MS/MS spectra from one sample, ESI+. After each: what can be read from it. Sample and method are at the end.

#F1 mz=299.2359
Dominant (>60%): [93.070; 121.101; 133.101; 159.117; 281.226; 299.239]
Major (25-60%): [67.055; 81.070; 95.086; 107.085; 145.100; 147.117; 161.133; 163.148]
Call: The ion is C21H31O+. Estimated probability 0.96. Retention time: 4.9 min.
Peak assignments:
- 299.239 C21H31O+ (precursor)
- 281.226 C21H29+ (H2O lost)
- 163.148 C12H19+ (C9H12O lost)
- 161.133 C12H17+ (C9H14O lost)
- 159.117 C12H15+ (C9H16O lost)
- 147.117 C11H15+ (C10H16O lost)
- 145.100 C11H13+ (C10H18O lost)
- 133.101 C10H13+ (C11H18O lost)
- 121.101 C9H13+ (C12H18O lost)
- 107.085 C8H11+ (C13H20O lost)
- 95.086 C7H11+
- 93.070 C7H9+
- 81.070 C6H9+
- 67.055 C5H7+
Ranked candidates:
- 5beta-pregnan-3,20-dione, CC(=O)C1CCC2C3CCC4CC(=O)CCC4(C)C3CCC12C as [M+H-H2O]+, p=30%
- henicosa-10,12,20-trien-1,14-diyn-3-ol, C#CC(O)CCCCCCC=CC=CC#CCCCCC=C as [M+H]+, p=6%
- C=CC=C(C)C=CC=C(C)C=CC1C(C)=CC(O)CC1(C)C as [M+H]+, p=4%
- not listed, p=60%

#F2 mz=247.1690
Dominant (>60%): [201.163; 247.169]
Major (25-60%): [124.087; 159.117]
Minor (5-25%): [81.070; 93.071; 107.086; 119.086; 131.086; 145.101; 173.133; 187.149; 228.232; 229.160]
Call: The ion is C16H23O2+. Estimated probability 1.00. Retention time: 4.9 min.
Peak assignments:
- 247.169 C16H23O2+ (precursor)
- 201.163 C15H21+ (CH2O2 lost)
- 187.149 C14H19+ (C2H4O2 lost)
- 173.133 C13H17+ (C3H6O2 lost)
- 159.117 C12H15+ (C4H8O2 lost)
- 145.101 C11H13+ (C5H10O2 lost)
- 131.086 C10H11+ (C6H12O2 lost)
- 119.086 C9H11+ (C7H12O2 lost)
- 107.086 C8H11+ (C8H12O2 lost)
- 93.071 C7H9+ (C9H14O2 lost)
- 81.070 C6H9+ (C10H14O2 lost)
Ranked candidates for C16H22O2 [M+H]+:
- C=C1CCCC2(C)CC3OC(=O)C4(CC4)C3CC12, p=18%
- CC1=C2C3OC(=O)C(C)(C)C3CCC2(C)C=CC1, p=3%
- not listed, p=79%

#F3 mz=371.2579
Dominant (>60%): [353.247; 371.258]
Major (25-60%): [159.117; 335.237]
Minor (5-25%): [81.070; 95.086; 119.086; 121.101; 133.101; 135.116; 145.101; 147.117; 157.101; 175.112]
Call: The ion is C24H35O3+. Class: Steroids and steroid derivatives. Estimated probability 1.00. Retention time: 4.9 min.
Peak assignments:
- 371.258 C24H35O3+ (precursor)
- 353.247 C24H33O2+ (H2O lost)
- 335.237 C24H31O+ (2 H2O lost)
- 175.112 C12H15O+ (C12H20O2 lost)
- 159.117 C12H15+
- 157.101 C12H13+
- 147.117 C11H15+
- 145.101 C11H13+
- 135.116 C10H15+
- 133.101 C10H13+
- 121.101 C9H13+
- 119.086 C9H11+
- 95.086 C7H11+
- 81.070 C6H9+

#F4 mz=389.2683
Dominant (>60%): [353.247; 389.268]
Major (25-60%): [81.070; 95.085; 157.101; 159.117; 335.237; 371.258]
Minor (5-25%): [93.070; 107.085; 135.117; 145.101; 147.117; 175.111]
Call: The ion is C24H37O4+. Class: Steroids and steroid derivatives. Estimated probability 1.00. Retention time: 4.9 min.
Peak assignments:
- 389.268 C24H37O4+ (precursor)
- 371.258 C24H35O3+ (H2O lost)
- 353.247 C24H33O2+ (2 H2O lost)
- 335.237 C24H31O+ (3 H2O lost)
- 175.111 C12H15O+
- 159.117 C12H15+
- 157.101 C12H13+
- 147.117 C11H15+
- 145.101 C11H13+
- 135.117 C10H15+
- 107.085 C8H11+
- 95.085 C7H11+
- 93.070 C7H9+
- 81.070 C6H9+
Ranked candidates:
- CC(CCC(=O)O)C1CCC2C3C(=O)C(O)C4CC(O)CCC4(C)C3CCC12C as [M+H-H2O]+, p=30%
- 9(11),(5beta)-Cholenic acid-3alpha-ol-12-one, CC(CCC(=O)O)C1CCC2C3CCC4CC(O)CCC4(C)C3=CC(=O)C12C as [M+H]+, p=7%
- 3beta-Hydroxy-11-oxo-5beta-chol-8-en-24-oic Acid, CC(CCC(=O)O)C1CCC2C3=C(C(=O)CC21C)C1(C)CCC(O)CC1CC3 as [M+H]+, p=5%
- 3,6-Diketocholanic acid, CC(CCC(=O)O)C1CCC2C3CC(=O)C4CC(=O)CCC4(C)C3CCC12C as [M+H]+, p=4%
- not listed, p=54%

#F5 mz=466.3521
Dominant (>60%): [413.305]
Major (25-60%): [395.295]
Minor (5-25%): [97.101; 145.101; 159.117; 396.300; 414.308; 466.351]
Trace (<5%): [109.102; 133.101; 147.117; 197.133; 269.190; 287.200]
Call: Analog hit: trihydroxycholestanoic acid | CC(CCCC(C)C1CCC2C3C(O)CC4CC(O)CCC4(C)C3CC(O)C12C)C(=O)O | [M+NH4]+ | delta -2.0157 | -H2. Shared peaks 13, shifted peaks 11. So [M+NH4]+ of C27H44O5. The scaffold is a hypothesis. Retention time: 4.9 min.
Peak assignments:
- 466.351 C27H48NO5+ (precursor)
- 413.305 C27H41O3+ (2 H2O + NH3 lost)
- 395.295 C27H39O2+ (H9NO3 lost)
- 197.133 C15H17+
- 159.117 C12H15+
- 147.117 C11H15+
- 145.101 C11H13+
- 133.101 C10H13+
- 109.102 C8H13+
- 97.101 C7H13+

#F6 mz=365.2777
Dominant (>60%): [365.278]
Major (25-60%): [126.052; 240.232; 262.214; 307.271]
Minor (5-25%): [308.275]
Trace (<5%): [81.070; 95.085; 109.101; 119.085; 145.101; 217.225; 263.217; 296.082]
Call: Lauramidopropyl betaine, CCCCCCCCCCCC(=O)NCCC[N+](C)(C)CC(=O)[O-] or a close isomer (C19H38N2O3, [M+Na]+). Class: Carboxylic acids and derivatives. Estimated probability 0.93. Retention time: 4.9 min.
Peak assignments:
- 365.278 C19H38N2NaO3+ (precursor)
- 307.271 C17H36N2NaO+ (C2H2O2 lost)
- 262.214 C15H29NNaO+ (C4H9NO2 lost)
- 240.232 C15H30NO+ (C4H8NNaO2 lost)
- 145.101 C11H13+
- 126.052 C4H9NNaO2+
- 109.101 C8H13+
- 81.070 C6H9+
Ranked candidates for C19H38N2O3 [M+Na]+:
- Lauramidopropyl betaine, CCCCCCCCCCCC(=O)NCCC[N+](C)(C)CC(=O)[O-], p=93%
- not listed, p=7%

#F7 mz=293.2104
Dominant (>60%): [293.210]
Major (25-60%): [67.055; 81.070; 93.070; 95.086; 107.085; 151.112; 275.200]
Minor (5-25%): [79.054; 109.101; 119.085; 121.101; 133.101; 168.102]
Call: The ion is C18H29O3+. Estimated probability 1.00. Retention time: 4.9 min.
Peak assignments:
- 293.210 C18H29O3+ (precursor)
- 275.200 C18H27O2+ (H2O lost)
- 151.112 C10H15O+ (C8H14O2 lost)
- 133.101 C10H13+ (C8H16O3 lost)
- 121.101 C9H13+ (C9H16O3 lost)
- 119.085 C9H11+ (C9H18O3 lost)
- 109.101 C8H13+ (C10H16O3 lost)
- 107.085 C8H11+ (C10H18O3 lost)
- 95.086 C7H11+ (C11H18O3 lost)
- 93.070 C7H9+
- 81.070 C6H9+
- 79.054 C6H7+
- 67.055 C5H7+

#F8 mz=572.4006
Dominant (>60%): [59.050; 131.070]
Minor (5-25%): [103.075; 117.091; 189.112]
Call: Ion C27H58NO11+, likely [M+NH4]+ of C27H54O11; structure open. Estimated probability 0.99. Retention time: 5.0 min.
Peak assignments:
- 189.112 C9H17O4+
- 131.070 C6H11O3+
- 117.091 C6H13O2+
- 103.075 C5H11O2+
- 59.050 C3H7O+
Ranked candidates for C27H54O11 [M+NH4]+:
- CC(O)COC(C)COC(C)COC(C)COC(C)COC(C)COC(C)COC(C)COC(C)C(=O)O (in silico), p=10%
- CC(O)COC(C)COC(C)COC(C)C(=O)OC(C)COC(C)COC(C)COC(C)COC(C)CO, p=8%
- CC(O)COC(C)COC(C)COC(C)COC(C)COC(C)COC(C)COC(C)COCCC(=O)O, p=7%
- not listed, p=75%

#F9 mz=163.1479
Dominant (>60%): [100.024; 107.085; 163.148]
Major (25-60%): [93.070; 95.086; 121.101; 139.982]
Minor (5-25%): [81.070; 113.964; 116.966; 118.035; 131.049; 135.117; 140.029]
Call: The ion is C12H19+. Estimated probability 0.99. Retention time: 5.0 min.
Peak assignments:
- 163.148 C12H19+ (precursor)
- 135.117 C10H15+ (C2H4 lost)
- 121.101 C9H13+ (C3H6 lost)
- 107.085 C8H11+ (C4H8 lost)
- 95.086 C7H11+ (C5H8 lost)
- 93.070 C7H9+ (C5H10 lost)
- 81.070 C6H9+ (C6H10 lost)

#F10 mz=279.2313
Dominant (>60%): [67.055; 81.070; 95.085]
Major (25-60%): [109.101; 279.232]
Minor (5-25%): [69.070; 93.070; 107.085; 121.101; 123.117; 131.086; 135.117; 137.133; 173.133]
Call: The ion is C18H31O2+. Class: Fatty Acyls. Estimated probability 1.00. Retention time: 5.0 min.
Peak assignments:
- 279.232 C18H31O2+ (precursor)
- 137.133 C10H17+ (C8H14O2 lost)
- 135.117 C10H15+ (C8H16O2 lost)
- 131.086 C10H11+ (C8H20O2 lost)
- 123.117 C9H15+ (C9H16O2 lost)
- 121.101 C9H13+ (C9H18O2 lost)
- 109.101 C8H13+ (C10H18O2 lost)
- 107.085 C8H11+ (C10H20O2 lost)
- 95.085 C7H11+ (C11H20O2 lost)
- 93.070 C7H9+ (C11H22O2 lost)
- 81.070 C6H9+ (C12H22O2 lost)
- 69.070 C5H9+
- 67.055 C5H7+

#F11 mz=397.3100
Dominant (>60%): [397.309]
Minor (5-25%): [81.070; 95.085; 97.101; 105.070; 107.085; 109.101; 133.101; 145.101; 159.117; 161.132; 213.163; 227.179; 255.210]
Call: The ion is C27H41O2+. Class: Steroids and steroid derivatives. Estimated probability 1.00. Retention time: 5.0 min.
Peak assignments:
- 397.309 C27H41O2+ (precursor)
- 255.210 C19H27+ (C8H14O2 lost)
- 227.179 C17H23+ (C10H18O2 lost)
- 213.163 C16H21+ (C11H20O2 lost)
- 161.132 C12H17+
- 159.117 C12H15+
- 145.101 C11H13+
- 133.101 C10H13+
- 109.101 C8H13+
- 107.085 C8H11+
- 105.070 C8H9+
- 97.101 C7H13+
- 95.085 C7H11+
- 81.070 C6H9+

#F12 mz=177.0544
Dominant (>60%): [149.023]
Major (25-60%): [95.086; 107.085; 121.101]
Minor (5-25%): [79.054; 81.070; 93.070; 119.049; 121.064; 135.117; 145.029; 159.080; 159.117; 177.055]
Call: The ion is C10H9O3+. Estimated probability 0.96. Retention time: 5.0 min.
Peak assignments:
- 177.055 C10H9O3+ (precursor)
- 149.023 C8H5O3+ (C2H4 lost)
- 145.029 C9H5O2+ (CH4O lost)
- 121.064 C8H9O+ (C2O2 lost)
- 119.049 C8H7O+ (C2H2O2 lost)
- 93.070 C7H9+ (C3O3 lost)
- 79.054 C6H7+ (C4H2O3 lost)
Ranked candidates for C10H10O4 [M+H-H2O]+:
- Monoethyl phthalate, CCOC(=O)c1ccccc1C(=O)O, p=19%
- not listed, p=81%

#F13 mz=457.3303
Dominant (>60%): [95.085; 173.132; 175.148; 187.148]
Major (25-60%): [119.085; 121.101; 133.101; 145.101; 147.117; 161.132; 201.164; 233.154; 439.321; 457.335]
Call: Level 3: related to the [M+H-H2O]+ ion of Asiatic Acid, CC1CCC2(C(=O)O)CCC3(C)C(=CCC4C5(C)CC(O)C(O)C(C)(CO)C5CCC43C)C2C1C, with -CH2 (-14.0157 Da). (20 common, 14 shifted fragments) That gives C29H45O4+. The formula is firmer than the structure. Retention time: 5.0 min.
Peak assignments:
- 457.335 C29H45O4+ (precursor)
- 439.321 C29H43O3+ (H2O lost)
- 233.154 C15H21O2+
- 201.164 C15H21+
- 187.148 C14H19+
- 175.148 C13H19+
- 173.132 C13H17+
- 161.132 C12H17+
- 147.117 C11H15+
- 145.101 C11H13+
- 133.101 C10H13+
- 121.101 C9H13+
- 119.085 C9H11+
- 95.085 C7H11+

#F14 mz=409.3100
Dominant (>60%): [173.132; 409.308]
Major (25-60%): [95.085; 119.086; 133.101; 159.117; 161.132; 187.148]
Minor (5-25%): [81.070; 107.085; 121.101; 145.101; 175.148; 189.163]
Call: The ion is C28H41O2+. Estimated probability 0.98. Retention time: 5.0 min.
Peak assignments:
- 409.308 C28H41O2+ (precursor)
- 189.163 C14H21+
- 187.148 C14H19+
- 175.148 C13H19+
- 173.132 C13H17+
- 161.132 C12H17+
- 159.117 C12H15+
- 145.101 C11H13+
- 133.101 C10H13+
- 121.101 C9H13+
- 119.086 C9H11+
- 107.085 C8H11+
- 95.085 C7H11+
- 81.070 C6H9+

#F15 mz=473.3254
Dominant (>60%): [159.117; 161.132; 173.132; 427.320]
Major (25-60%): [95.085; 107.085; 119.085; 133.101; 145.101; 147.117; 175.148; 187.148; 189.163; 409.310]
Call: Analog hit: Platanic acid | CC(=O)C1CCC2(C(=O)O)CCC3(C)C(CCC4C5(C)CCC(O)C(C)(C)C5CCC43C)C12 | [M+H]+ | delta +13.9793 | +O -H2. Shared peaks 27, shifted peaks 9. That gives C29H44O5 ([M+H]+). Most simply CH2 oxidized to a carbonyl, position undetermined. Treat the relationship as a lead only. Retention time: 5.0 min.
Peak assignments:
- 427.320 C28H43O3+ (CH2O2 lost)
- 409.310 C28H41O2+ (CH2O2 + H2O lost)
- 189.163 C14H21+
- 187.148 C14H19+
- 175.148 C13H19+
- 173.132 C13H17+
- 161.132 C12H17+
- 159.117 C12H15+
- 147.117 C11H15+
- 145.101 C11H13+
- 133.101 C10H13+
- 119.085 C9H11+
- 107.085 C8H11+
- 95.085 C7H11+

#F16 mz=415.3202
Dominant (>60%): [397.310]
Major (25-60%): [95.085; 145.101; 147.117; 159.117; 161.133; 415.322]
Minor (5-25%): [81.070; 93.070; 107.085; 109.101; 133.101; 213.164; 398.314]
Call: The ion is C27H43O3+. Class: Steroids and steroid derivatives. Estimated probability 1.00. Retention time: 5.1 min.
Peak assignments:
- 415.322 C27H43O3+ (precursor)
- 397.310 C27H41O2+ (H2O lost)
- 213.164 C16H21+
- 161.133 C12H17+
- 159.117 C12H15+
- 147.117 C11H15+
- 145.101 C11H13+
- 133.101 C10H13+
- 109.101 C8H13+
- 107.085 C8H11+
- 95.085 C7H11+
- 93.070 C7H9+
- 81.070 C6H9+

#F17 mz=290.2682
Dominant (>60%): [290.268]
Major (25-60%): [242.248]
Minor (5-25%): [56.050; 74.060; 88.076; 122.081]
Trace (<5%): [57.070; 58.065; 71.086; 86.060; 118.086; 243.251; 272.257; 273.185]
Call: The ion is C16H36NO3+. Class: Organonitrogen compounds. Estimated probability 0.99. Retention time: 5.1 min.
Peak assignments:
- 290.268 C16H36NO3+ (precursor)
- 242.248 C15H32NO+ (CH4O2 lost)
- 122.081 C4H12NO3+ (C12H24 lost)
- 118.086 C5H12NO2+ (C11H24O lost)
- 88.076 C4H10NO+
- 86.060 C4H8NO+
- 74.060 C3H8NO+
- 71.086 C5H11+
- 58.065 C3H8N+
- 57.070 C4H9+
- 56.050 C3H6N+

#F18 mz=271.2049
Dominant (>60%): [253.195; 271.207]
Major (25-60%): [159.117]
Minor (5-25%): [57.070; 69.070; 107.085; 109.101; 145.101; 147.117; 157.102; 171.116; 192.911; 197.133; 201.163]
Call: The ion is C19H27O+. Class: Steroids and steroid derivatives. Estimated probability 1.00. Retention time: 5.1 min.
Peak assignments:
- 271.207 C19H27O+ (precursor)
- 253.195 C19H25+ (H2O lost)
- 201.163 C15H21+ (C4H6O lost)
- 197.133 C15H17+ (C4H10O lost)
- 171.116 C13H15+ (C6H12O lost)
- 159.117 C12H15+ (C7H12O lost)
- 157.102 C12H13+ (C7H14O lost)
- 147.117 C11H15+ (C8H12O lost)
- 145.101 C11H13+ (C8H14O lost)
- 109.101 C8H13+ (C11H14O lost)
- 107.085 C8H11+ (C11H16O lost)
- 69.070 C5H9+
- 57.070 C4H9+

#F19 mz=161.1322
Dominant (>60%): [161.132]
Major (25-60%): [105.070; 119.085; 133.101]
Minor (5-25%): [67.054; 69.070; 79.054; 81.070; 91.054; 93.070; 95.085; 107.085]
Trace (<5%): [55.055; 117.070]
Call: The ion is C12H17+. Estimated probability 0.99. Retention time: 5.1 min.
Peak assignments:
- 161.132 C12H17+ (precursor)
- 133.101 C10H13+ (C2H4 lost)
- 119.085 C9H11+ (C3H6 lost)
- 117.070 C9H9+ (C3H8 lost)
- 107.085 C8H11+ (C4H6 lost)
- 105.070 C8H9+ (C4H8 lost)
- 95.085 C7H11+ (C5H6 lost)
- 93.070 C7H9+ (C5H8 lost)
- 91.054 C7H7+ (C5H10 lost)
- 81.070 C6H9+ (C6H8 lost)
- 79.054 C6H7+ (C6H10 lost)
- 69.070 C5H9+ (C7H8 lost)
- 67.054 C5H7+ (C7H10 lost)
- 55.055 C4H7+ (C8H10 lost)

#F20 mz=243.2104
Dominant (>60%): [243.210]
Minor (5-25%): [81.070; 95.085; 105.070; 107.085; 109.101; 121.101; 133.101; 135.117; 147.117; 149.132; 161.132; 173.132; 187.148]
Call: The ion is C18H27+. Estimated probability 1.00. Retention time: 5.1 min.
Peak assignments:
- 243.210 C18H27+ (precursor)
- 187.148 C14H19+ (C4H8 lost)
- 173.132 C13H17+ (C5H10 lost)
- 161.132 C12H17+ (C6H10 lost)
- 149.132 C11H17+ (C7H10 lost)
- 147.117 C11H15+ (C7H12 lost)
- 135.117 C10H15+ (C8H12 lost)
- 133.101 C10H13+ (C8H14 lost)
- 121.101 C9H13+ (C9H14 lost)
- 109.101 C8H13+ (C10H14 lost)
- 107.085 C8H11+ (C10H16 lost)
- 105.070 C8H9+ (C10H18 lost)
- 95.085 C7H11+ (C11H16 lost)
- 81.070 C6H9+ (C12H18 lost)

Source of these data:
Sample origin: Mus musculus
Instrument: Q Exactive
Sample metadata: time: surgery; sleep: sleep deprivation; latitude and longitude as deposited: 42.06 N, 87.67 W; material: stool; strain: C57BL/6N; method: C18 reverse phase, positive mode, Q Exactive; treatment: MV; extract: methanol-water (1:1)
Title: ONR Primary - Stool
Repository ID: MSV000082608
